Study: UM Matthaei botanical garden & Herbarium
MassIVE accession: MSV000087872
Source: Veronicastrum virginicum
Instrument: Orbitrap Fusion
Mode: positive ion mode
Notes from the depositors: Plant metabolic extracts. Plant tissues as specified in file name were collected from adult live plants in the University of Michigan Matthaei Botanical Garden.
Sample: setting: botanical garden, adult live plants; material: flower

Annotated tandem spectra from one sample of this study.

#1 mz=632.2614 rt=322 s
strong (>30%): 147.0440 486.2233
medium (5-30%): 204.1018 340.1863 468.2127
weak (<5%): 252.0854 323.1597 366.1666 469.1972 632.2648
Unassigned.

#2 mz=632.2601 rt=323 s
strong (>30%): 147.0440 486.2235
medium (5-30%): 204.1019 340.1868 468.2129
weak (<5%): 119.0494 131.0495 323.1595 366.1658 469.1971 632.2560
Unassigned.

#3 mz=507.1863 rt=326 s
strong (>30%): 131.0492
medium (5-30%): 149.0598 [C9H9O2+] 165.0910 [C10H13O2+] 179.0702 [C10H11O3+] 197.0804 [C10H13O4+] 275.0913 [C15H15O5+] 293.1019 [C15H17O6+] 331.0812 [C17H15O7+ (C8H16O4 lost)] 345.0967 [C18H17O7+ (C7H14O4 lost)]
weak (<5%): 85.0288 97.0287 127.0393 137.0590 147.0438 161.0590 213.0392 244.0781 482.5651
The ion is C25H31O11+. Likely class: Prenol lipids.

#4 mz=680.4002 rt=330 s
strong (>30%): 123.0806 [C8H11O+] 483.3104 [C30H43O5+ (C6H15NO6 lost)]
medium (5-30%): 189.1274 [C13H17O+] 323.2001 [C22H27O2+] 405.2793 423.2898 [C28H39O3+] 447.2891 465.3000
weak (<5%): 113.0601 135.0806 147.1167 [C11H15+] 149.0958 175.1117 263.1793 281.1902 305.1893 387.2682 501.3218
Ion C36H58NO11+, likely [M+NH4]+ of C36H54O11; structure open. Likely class: Steroids and steroid derivatives.
Possible structures for C36H54O11 [M+NH4]+ (probability): PicfeltarraeninX, CC(C)C1=CC(=O)C(C)(C2C(O)CC3(C)C4CC=C5C(CC(OC6OC(CO)C(O)C(O)C6O)C(O)C5(C)C)C4(C)C(=O)CC23C)O1, p=0.06 | C=C(C)C=CC(O)C(C)(O)C1C(O)CC2(C)C3CC=C4C(CC(OC5OC(CO)C(O)C(O)C5O)C(=O)C4(C)C)C3(C)C(=O)CC12C (in silico), p=0.05 | CC(C)(O)CCC(=O)C(C)(O)C1CCC2(C)C3CC=C4C(C=C(OC5OC(CO)C(O)C(O)C5O)C(=O)C4(C)C)C3(C)C(=O)CC12C, p=0.04 | none of these, p=0.85

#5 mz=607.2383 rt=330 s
strong (>30%): 131.0492 259.0963 [C15H15O4+]
medium (5-30%): 83.0496 [C5H7O+] 85.0288 [C4H5O2+] 105.0701 [C8H9+] 111.0444 [C6H7O2+] 123.0805 [C8H11O+] 127.0391 [C6H7O3+] 133.0648 [C9H9O+] 149.0596 [C9H9O2+] 151.0753 [C9H11O2+] 277.1071 [C15H17O5+] 285.0756 [C16H13O5+] 421.1488 [C21H25O9+ (C9H14O4 lost)] 439.1596 [C21H27O10+ (C9H12O3 lost)] 607.2369 [C30H39O13+ (precursor)]
weak (<5%): 95.0859 129.0545 [C6H9O3+]
Ion C30H39O13+, likely [M+H]+ of C30H38O13; structure open.
